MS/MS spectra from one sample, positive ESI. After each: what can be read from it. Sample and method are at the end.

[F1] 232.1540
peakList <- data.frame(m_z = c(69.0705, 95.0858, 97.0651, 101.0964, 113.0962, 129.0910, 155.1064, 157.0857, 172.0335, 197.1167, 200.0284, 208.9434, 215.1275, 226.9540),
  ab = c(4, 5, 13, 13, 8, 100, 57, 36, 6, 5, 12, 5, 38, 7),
  label = c("C5H9+", "C7H11+", "C6H9O+", "C6H13O+", "C7H13O+", "C7H13O2+", "C9H15O2+ (C2H7NO2 lost)", "C8H13O3+ (C3H9NO lost)", NA, "C11H17O3+ (H2O + NH3 lost)", NA, NA, "C11H19O4+ (NH3 lost)", NA))
Call: The ion is C11H22NO4+. Elutes at 313 s.

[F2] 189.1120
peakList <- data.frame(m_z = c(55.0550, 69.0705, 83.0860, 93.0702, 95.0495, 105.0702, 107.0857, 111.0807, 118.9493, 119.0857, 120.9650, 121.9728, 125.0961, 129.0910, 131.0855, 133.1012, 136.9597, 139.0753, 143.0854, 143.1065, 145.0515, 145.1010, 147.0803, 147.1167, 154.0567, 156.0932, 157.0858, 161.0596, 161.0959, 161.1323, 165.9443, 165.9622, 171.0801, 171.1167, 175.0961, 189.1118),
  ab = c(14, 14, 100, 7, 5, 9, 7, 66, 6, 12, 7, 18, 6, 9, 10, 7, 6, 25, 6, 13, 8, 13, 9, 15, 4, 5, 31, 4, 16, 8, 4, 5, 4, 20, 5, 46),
  label = c("C4H7+", "C5H9+", "C6H11+", "C7H9+ (C2H8O4 lost)", "C6H7O+ (C3H10O3 lost)", "C8H9+ (CH8O4 lost)", "C8H11+ (CH6O4 lost)", "C7H11O+ (C2H6O3 lost)", NA, NA, NA, NA, "C8H13O+ (CH2O2 + H2O lost)", "C7H13O2+ (C2H4O2 lost)", NA, NA, NA, "C8H11O2+ (CH6O2 lost)", NA, "C8H15O2+ (CH2O2 lost)", NA, NA, NA, NA, NA, NA, "C8H13O3+ (CH4O lost)", NA, NA, NA, NA, NA, NA, NA, "C8H15O4+ (CH2 lost)", "precursor"))
Call: The ion is C9H17O4+. Elutes at 324 s.

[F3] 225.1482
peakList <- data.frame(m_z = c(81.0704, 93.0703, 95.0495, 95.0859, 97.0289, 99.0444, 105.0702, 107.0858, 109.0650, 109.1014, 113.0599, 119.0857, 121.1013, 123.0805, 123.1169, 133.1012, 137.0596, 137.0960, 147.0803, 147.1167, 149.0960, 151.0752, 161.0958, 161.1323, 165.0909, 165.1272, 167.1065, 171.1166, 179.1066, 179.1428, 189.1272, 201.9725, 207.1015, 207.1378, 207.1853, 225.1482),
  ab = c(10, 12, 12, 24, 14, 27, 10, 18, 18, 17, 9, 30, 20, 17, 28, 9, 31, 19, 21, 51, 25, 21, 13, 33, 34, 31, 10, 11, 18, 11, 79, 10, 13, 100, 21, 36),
  label = c("C6H9+", "C7H9+", "C6H7O+", "C7H11+", "C5H5O2+", "C5H7O2+", "C8H9+", "C8H11+", "C7H9O+", "C8H13+", "C6H9O2+", "C9H11+", "C9H13+", "C8H11O+", "C9H15+", "C10H13+ (C3H8O3 lost)", "C8H9O2+ (C5H12O lost)", "C9H13O+ (C4H8O2 lost)", "C10H11O+ (C3H10O2 lost)", "C11H15+ (C2H6O3 lost)", "C10H13O+ (C3H8O2 lost)", "C9H11O2+ (C4H10O lost)", "C11H13O+ (C2H8O2 lost)", NA, "C10H13O2+ (C3H8O lost)", "C11H17O+ (C2H4O2 lost)", "C10H15O2+ (C3H6O lost)", NA, NA, "C12H19O+ (CH2O2 lost)", "C13H17O+ (2 H2O lost)", NA, NA, "C13H19O2+ (H2O lost)", NA, "precursor"))
Call: Level 3: related to the [M+H-H2O]+ ion of 2-(6-hydroxy-6-methyloctyl)-2H-furan-5-one, CCC(C)(O)CCCCCC1C=CC(=O)O1, with +O (+15.9949 Da). Ion formula C13H21O3+. The scaffold is a hypothesis. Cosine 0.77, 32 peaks. Elutes at 302 s.

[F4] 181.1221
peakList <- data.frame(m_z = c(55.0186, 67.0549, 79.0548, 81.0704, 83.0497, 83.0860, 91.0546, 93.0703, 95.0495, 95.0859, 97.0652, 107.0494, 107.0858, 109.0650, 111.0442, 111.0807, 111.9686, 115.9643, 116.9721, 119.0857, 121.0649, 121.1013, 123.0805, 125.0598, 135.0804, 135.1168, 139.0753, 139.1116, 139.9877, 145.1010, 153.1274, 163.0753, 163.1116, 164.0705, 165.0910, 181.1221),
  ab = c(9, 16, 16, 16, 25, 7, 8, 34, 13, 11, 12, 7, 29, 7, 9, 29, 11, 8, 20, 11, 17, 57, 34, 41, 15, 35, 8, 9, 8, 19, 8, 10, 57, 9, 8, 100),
  label = c("C3H3O+", "C5H7+", "C6H7+", "C6H9+", "C5H7O+ (C6H10O lost)", "C6H11+ (C5H6O2 lost)", "C7H7+ (C4H10O2 lost)", "C7H9+ (C4H8O2 lost)", "C6H7O+ (C5H10O lost)", "C7H11+ (C4H6O2 lost)", "C6H9O+ (C5H8O lost)", "C7H7O+ (C4H10O lost)", "C8H11+ (C3H6O2 lost)", "C7H9O+ (C4H8O lost)", "C6H7O2+ (C5H10 lost)", "C7H11O+ (C4H6O lost)", NA, NA, NA, "C9H11+ (C2H6O2 lost)", "C8H9O+ (C3H8O lost)", "C9H13+ (C2H4O2 lost)", "C8H11O+ (C3H6O lost)", "C7H9O2+ (C4H8 lost)", "C9H11O+ (C2H6O lost)", "C10H15+ (CH2O2 lost)", "C8H11O2+ (C3H6 lost)", "C9H15O+ (C2H2O lost)", NA, "C11H13+ (2 H2O lost)", "C10H17O+ (CO lost)", NA, "C11H15O+ (H2O lost)", NA, "C10H13O2+ (CH4 lost)", "precursor"))
Call: The ion is C11H17O2+. Elutes at 302 s.

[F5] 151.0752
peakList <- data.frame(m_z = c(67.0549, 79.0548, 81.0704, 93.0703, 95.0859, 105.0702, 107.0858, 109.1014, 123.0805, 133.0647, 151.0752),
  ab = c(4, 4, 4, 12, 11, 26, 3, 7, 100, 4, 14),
  label = c(NA, "C6H7+ (C3H4O2 lost)", NA, "C7H9+ (C2H2O2 lost)", "C7H11+ (C2O2 lost)", "C8H9+ (CH2O2 lost)", NA, NA, "C8H11O+ (CO lost)", "C9H9O+ (H2O lost)", "precursor"))
Call: The ion is C9H11O2+. Elutes at 299 s.

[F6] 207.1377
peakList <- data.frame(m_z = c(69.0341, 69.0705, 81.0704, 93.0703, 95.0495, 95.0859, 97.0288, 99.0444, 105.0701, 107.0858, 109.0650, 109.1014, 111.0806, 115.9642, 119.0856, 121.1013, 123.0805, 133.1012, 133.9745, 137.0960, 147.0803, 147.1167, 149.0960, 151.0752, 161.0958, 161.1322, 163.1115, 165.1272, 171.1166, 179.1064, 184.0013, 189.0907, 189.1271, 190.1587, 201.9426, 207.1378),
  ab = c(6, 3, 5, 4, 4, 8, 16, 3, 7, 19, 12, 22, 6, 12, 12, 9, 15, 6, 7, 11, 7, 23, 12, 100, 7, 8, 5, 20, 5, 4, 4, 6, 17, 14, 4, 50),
  label = c("C4H5O+", NA, "C6H9+", "C7H9+", NA, "C7H11+", "C5H5O2+", NA, "C8H9+", "C8H11+", "C7H9O+ (C6H10O lost)", "C8H13+ (C5H6O2 lost)", "C7H11O+ (C6H8O lost)", NA, "C9H11+ (C4H8O2 lost)", "C9H13+ (C4H6O2 lost)", "C8H11O+ (C5H8O lost)", "C10H13+ (C3H6O2 lost)", NA, "C9H13O+ (C4H6O lost)", "C10H11O+ (C3H8O lost)", "C11H15+ (C2H4O2 lost)", "C10H13O+ (C3H6O lost)", "C9H11O2+ (C4H8 lost)", "C11H13O+ (C2H6O lost)", "C12H17+ (CH2O2 lost)", "C11H15O+ (C2H4O lost)", "C11H17O+ (C2H2O lost)", "C13H15+ (2 H2O lost)", NA, NA, NA, "C13H17O+ (H2O lost)", NA, NA, "precursor"))
Call: The ion is C13H19O2+. Elutes at 315 s.

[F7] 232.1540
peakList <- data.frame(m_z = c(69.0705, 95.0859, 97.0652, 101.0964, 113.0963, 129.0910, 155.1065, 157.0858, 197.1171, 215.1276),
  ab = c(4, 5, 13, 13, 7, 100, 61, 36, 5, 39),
  label = c("C5H9+", "C7H11+", "C6H9O+", "C6H13O+", "C7H13O+", "C7H13O2+", "C9H15O2+ (C2H7NO2 lost)", "C8H13O3+ (C3H9NO lost)", "C11H17O3+ (H2O + NH3 lost)", "C11H19O4+ (NH3 lost)"))
Call: The ion is C11H22NO4+. Elutes at 307 s.

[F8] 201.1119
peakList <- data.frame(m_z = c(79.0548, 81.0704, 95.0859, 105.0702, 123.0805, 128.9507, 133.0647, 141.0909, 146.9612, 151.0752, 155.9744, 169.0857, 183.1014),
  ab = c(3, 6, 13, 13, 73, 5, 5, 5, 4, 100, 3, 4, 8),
  label = c(NA, "C6H9+", "C7H11+", "C8H9+ (C2H8O4 lost)", "C8H11O+ (C2H6O3 lost)", NA, "C9H9O+ (CH8O3 lost)", "C8H13O2+ (C2H4O2 lost)", NA, "C9H11O2+ (CH6O2 lost)", NA, "C9H13O3+ (CH4O lost)", "C10H15O3+ (H2O lost)"))
Call: The ion is C10H17O4+. Elutes at 304 s.

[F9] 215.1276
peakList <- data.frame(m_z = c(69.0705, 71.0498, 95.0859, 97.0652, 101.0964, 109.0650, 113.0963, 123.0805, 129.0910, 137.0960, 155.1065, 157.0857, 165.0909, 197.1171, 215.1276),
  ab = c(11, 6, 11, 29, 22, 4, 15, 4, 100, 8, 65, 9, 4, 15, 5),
  label = c("C5H9+", "C4H7O+", "C7H11+", "C6H9O+", "C6H13O+", "C7H9O+", "C7H13O+", NA, "C7H13O2+ (C4H6O2 lost)", "C9H13O+ (C2H6O3 lost)", "C9H15O2+ (C2H4O2 lost)", "C8H13O3+ (C3H6O lost)", "C10H13O2+ (CH6O2 lost)", "C11H17O3+ (H2O lost)", "precursor"))
Call: The ion is C11H19O4+. Elutes at 323 s.

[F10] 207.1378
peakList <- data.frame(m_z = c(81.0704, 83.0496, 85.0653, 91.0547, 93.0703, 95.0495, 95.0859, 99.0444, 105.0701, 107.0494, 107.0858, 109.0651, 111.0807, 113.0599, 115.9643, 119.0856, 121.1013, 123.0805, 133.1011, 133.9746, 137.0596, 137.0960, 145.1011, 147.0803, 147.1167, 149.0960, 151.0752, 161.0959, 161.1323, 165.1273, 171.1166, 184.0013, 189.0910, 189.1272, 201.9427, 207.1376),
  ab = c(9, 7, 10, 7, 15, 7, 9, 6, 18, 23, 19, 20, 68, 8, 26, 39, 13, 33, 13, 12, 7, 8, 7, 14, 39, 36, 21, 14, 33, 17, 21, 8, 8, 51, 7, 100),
  label = c("C6H9+", "C5H7O+", "C5H9O+", "C7H7+", "C7H9+", "C6H7O+", "C7H11+", "C5H7O2+", "C8H9+", "C7H7O+", "C8H11+", "C7H9O+ (C6H10O lost)", "C7H11O+ (C6H8O lost)", "C6H9O2+ (C7H10 lost)", NA, "C9H11+ (C4H8O2 lost)", "C9H13+ (C4H6O2 lost)", "C8H11O+ (C5H8O lost)", "C10H13+ (C3H6O2 lost)", NA, "C8H9O2+ (C5H10 lost)", "C9H13O+ (C4H6O lost)", "C11H13+ (C2H6O2 lost)", "C10H11O+ (C3H8O lost)", "C11H15+ (C2H4O2 lost)", "C10H13O+ (C3H6O lost)", "C9H11O2+ (C4H8 lost)", "C11H13O+ (C2H6O lost)", "C12H17+ (CH2O2 lost)", "C11H17O+ (C2H2O lost)", "C13H15+ (2 H2O lost)", NA, NA, "C13H17O+ (H2O lost)", NA, "precursor"))
Call: The ion is C13H19O2+. Elutes at 321 s.

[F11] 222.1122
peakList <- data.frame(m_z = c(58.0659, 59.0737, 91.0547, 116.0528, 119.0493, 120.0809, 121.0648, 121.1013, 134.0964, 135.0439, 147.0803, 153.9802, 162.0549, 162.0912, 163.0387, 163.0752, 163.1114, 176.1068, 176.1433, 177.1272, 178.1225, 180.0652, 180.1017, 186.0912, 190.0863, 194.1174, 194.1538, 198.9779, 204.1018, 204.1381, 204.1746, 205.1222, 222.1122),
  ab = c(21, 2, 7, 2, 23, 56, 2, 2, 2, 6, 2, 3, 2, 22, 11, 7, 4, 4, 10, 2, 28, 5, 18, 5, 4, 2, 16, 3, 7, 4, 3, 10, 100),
  label = c("C3H8N+", NA, "C7H7+", NA, "C8H7O+", "C8H10N+", NA, NA, NA, "C8H7O2+ (C4H9NO lost)", NA, NA, NA, "C10H12NO+ (C2H4O2 lost)", "C9H7O3+ (C3H9N lost)", "C10H11O2+ (C2H5NO lost)", "C11H15O+ (CHNO2 lost)", "C11H14NO+ (CH2O2 lost)", NA, NA, "C11H16NO+ (CO2 lost)", "C9H10NO3+ (C3H6 lost)", "C10H14NO2+ (C2H2O lost)", "C12H12NO+ (2 H2O lost)", "C11H12NO2+ (CH4O lost)", "C11H16NO2+ (CO lost)", NA, NA, "C12H14NO2+ (H2O lost)", NA, NA, NA, "precursor"))
Call: C12H16NO3+; most likely C12H15NO3 as [M+H]+. No structure assigned. Elutes at 303 s.

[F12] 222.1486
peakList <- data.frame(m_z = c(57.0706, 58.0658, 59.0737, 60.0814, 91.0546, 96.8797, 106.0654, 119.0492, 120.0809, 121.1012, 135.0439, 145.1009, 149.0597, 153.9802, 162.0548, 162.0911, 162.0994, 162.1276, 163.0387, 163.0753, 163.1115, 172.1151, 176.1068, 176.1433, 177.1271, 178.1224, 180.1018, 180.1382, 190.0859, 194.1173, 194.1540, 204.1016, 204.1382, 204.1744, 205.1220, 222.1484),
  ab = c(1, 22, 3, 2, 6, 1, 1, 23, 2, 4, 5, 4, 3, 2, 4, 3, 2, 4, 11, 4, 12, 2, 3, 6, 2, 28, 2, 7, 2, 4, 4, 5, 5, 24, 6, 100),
  label = c(NA, "C3H8N+", NA, "C3H10N+", "C7H7+", NA, NA, "C8H7O+", "C8H10N+", "C9H13+", "C8H7O2+ (C5H13N lost)", "C11H13+ (C2H7NO2 lost)", "C9H9O2+ (C4H11N lost)", NA, NA, "C10H12NO+ (C3H8O lost)", NA, "C11H16N+ (C2H4O2 lost)", NA, "C10H11O2+ (C3H9N lost)", "C11H15O+ (C2H5NO lost)", NA, "C11H14NO+ (C2H6O lost)", "C12H18N+ (CH2O2 lost)", "C12H17O+ (CH3NO lost)", "C11H16NO+ (C2H4O lost)", "C10H14NO2+ (C3H6 lost)", "C11H18NO+ (C2H2O lost)", NA, "C11H16NO2+ (C2H4 lost)", "C12H20NO+ (CO lost)", NA, "C13H18NO+ (H2O lost)", NA, "C13H17O2+ (NH3 lost)", "precursor"))
Call: The ion is C13H20NO2+. Elutes at 312 s.

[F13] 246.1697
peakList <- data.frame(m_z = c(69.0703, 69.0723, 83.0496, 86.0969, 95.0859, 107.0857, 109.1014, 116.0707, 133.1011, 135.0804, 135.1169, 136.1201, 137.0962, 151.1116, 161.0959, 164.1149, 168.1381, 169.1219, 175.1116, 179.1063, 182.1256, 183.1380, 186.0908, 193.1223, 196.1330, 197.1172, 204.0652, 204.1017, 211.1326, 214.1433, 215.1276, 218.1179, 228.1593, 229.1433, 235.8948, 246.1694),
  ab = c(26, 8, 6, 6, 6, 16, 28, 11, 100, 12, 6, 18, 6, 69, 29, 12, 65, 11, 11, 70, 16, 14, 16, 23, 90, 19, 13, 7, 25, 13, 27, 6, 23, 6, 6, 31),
  label = c("C5H9+", NA, "C5H7O+", "C5H12N+", "C7H11+", "C8H11+", "C8H13+", "C5H10NO2+", "C10H13+", "C9H11O+", "C10H15+", NA, "C9H13O+", "C10H15O+ (C2H9NO3 lost)", "C11H13O+ (CH11NO3 lost)", NA, "C10H18NO+ (C2H6O3 lost)", "C10H17O2+ (C2H7NO2 lost)", "C12H15O+ (H9NO3 lost)", "C11H15O2+ (CH9NO2 lost)", NA, "C11H19O2+ (CH5NO2 lost)", NA, "C12H17O2+ (2 H2O + NH3 lost)", "C11H18NO2+ (CH6O2 lost)", "C11H17O3+ (CH7NO lost)", NA, NA, "C12H19O3+ (H2O + NH3 lost)", "C11H20NO3+ (CH4O lost)", "C11H19O4+ (CH5N lost)", NA, "C12H22NO3+ (H2O lost)", "C12H21O4+ (NH3 lost)", NA, "precursor"))
Call: The ion is C12H24NO4+. Elutes at 301 s.

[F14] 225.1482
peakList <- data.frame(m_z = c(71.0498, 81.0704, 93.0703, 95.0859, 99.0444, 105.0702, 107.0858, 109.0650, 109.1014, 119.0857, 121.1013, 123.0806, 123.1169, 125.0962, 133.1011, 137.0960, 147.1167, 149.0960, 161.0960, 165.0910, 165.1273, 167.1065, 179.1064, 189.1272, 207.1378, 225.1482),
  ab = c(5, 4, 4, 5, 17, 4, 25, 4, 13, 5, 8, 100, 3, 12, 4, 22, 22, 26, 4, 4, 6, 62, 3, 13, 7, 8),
  label = c("C4H7O+", "C6H9+", NA, "C7H11+", "C5H7O2+", "C8H9+", "C8H11+", "C7H9O+", "C8H13+", "C9H11+", "C9H13+", "C8H11O+", NA, "C8H13O+", NA, "C9H13O+ (C4H8O2 lost)", "C11H15+ (C2H6O3 lost)", "C10H13O+ (C3H8O2 lost)", NA, NA, "C11H17O+ (C2H4O2 lost)", "C10H15O2+ (C3H6O lost)", NA, "C13H17O+ (2 H2O lost)", "C13H19O2+ (H2O lost)", "precursor"))
Call: The ion is C13H21O3+. Elutes at 327 s.

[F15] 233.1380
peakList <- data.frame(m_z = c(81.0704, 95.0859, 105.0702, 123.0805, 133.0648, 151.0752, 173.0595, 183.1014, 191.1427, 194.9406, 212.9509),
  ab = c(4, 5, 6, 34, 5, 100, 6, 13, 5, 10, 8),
  label = c(NA, "C7H11+", "C8H9+", "C8H11O+", "C9H9O+", "C9H11O2+ (C2H10O3 lost)", NA, "C10H15O3+ (CH6O2 lost)", NA, NA, NA))
Call: C11H21O5+; most likely C11H20O5 as [M+H]+. No structure assigned. Elutes at 320 s.

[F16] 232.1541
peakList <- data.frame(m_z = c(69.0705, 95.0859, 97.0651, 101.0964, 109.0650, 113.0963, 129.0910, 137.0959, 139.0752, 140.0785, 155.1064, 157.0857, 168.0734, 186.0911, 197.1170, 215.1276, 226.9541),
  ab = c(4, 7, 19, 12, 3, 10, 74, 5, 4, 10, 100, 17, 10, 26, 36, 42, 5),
  label = c(NA, "C7H11+", "C6H9O+", "C6H13O+", NA, "C7H13O+", "C7H13O2+", "C9H13O+ (C2H9NO3 lost)", NA, NA, "C9H15O2+ (C2H7NO2 lost)", "C8H13O3+ (C3H9NO lost)", NA, NA, "C11H17O3+ (H2O + NH3 lost)", "C11H19O4+ (NH3 lost)", NA))
Call: The ion is C11H22NO4+. Elutes at 324 s.

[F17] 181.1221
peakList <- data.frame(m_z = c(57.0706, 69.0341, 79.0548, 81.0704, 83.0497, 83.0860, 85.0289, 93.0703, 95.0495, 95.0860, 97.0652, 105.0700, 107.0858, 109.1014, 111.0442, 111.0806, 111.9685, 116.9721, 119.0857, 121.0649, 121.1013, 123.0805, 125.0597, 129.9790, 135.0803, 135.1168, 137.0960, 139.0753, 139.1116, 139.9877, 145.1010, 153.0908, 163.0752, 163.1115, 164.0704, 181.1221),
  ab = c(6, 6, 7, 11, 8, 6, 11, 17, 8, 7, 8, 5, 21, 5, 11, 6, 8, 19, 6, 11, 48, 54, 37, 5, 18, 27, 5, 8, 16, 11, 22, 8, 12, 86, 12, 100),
  label = c("C4H9+", "C4H5O+", "C6H7+", "C6H9+", "C5H7O+ (C6H10O lost)", "C6H11+ (C5H6O2 lost)", "C4H5O2+ (C7H12 lost)", "C7H9+ (C4H8O2 lost)", "C6H7O+ (C5H10O lost)", "C7H11+ (C4H6O2 lost)", "C6H9O+ (C5H8O lost)", "C8H9+ (C3H8O2 lost)", "C8H11+ (C3H6O2 lost)", "C8H13+ (C3H4O2 lost)", "C6H7O2+ (C5H10 lost)", "C7H11O+ (C4H6O lost)", NA, NA, "C9H11+ (C2H6O2 lost)", "C8H9O+ (C3H8O lost)", "C9H13+ (C2H4O2 lost)", "C8H11O+ (C3H6O lost)", "C7H9O2+ (C4H8 lost)", NA, "C9H11O+ (C2H6O lost)", "C10H15+ (CH2O2 lost)", "C9H13O+ (C2H4O lost)", "C8H11O2+ (C3H6 lost)", "C9H15O+ (C2H2O lost)", NA, "C11H13+ (2 H2O lost)", "C9H13O2+ (C2H4 lost)", NA, "C11H15O+ (H2O lost)", NA, "precursor"))
Call: The ion is C11H17O2+. Elutes at 312 s.

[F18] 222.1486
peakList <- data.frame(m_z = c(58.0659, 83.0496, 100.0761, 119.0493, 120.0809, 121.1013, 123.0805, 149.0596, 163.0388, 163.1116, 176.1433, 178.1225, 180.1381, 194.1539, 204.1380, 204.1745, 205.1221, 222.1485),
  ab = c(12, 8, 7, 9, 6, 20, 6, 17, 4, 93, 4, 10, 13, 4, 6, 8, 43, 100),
  label = c("C3H8N+", "C5H7O+", "C5H10NO+", "C8H7O+", "C8H10N+", "C9H13+", "C8H11O+ (C5H9NO lost)", "C9H9O2+ (C4H11N lost)", NA, "C11H15O+ (C2H5NO lost)", "C12H18N+ (CH2O2 lost)", "C11H16NO+ (C2H4O lost)", "C11H18NO+ (C2H2O lost)", "C12H20NO+ (CO lost)", "C13H18NO+ (H2O lost)", NA, "C13H17O2+ (NH3 lost)", "precursor"))
Call: The ion is C13H20NO2+. Elutes at 306 s.

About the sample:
Source given for the study: environmental samples
Preparation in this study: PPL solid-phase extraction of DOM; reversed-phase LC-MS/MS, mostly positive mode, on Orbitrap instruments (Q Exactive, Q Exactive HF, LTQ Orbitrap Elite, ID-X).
This injection: material: algae extract; method: laboratory 9; extract: PPL solid-phase extraction
Title: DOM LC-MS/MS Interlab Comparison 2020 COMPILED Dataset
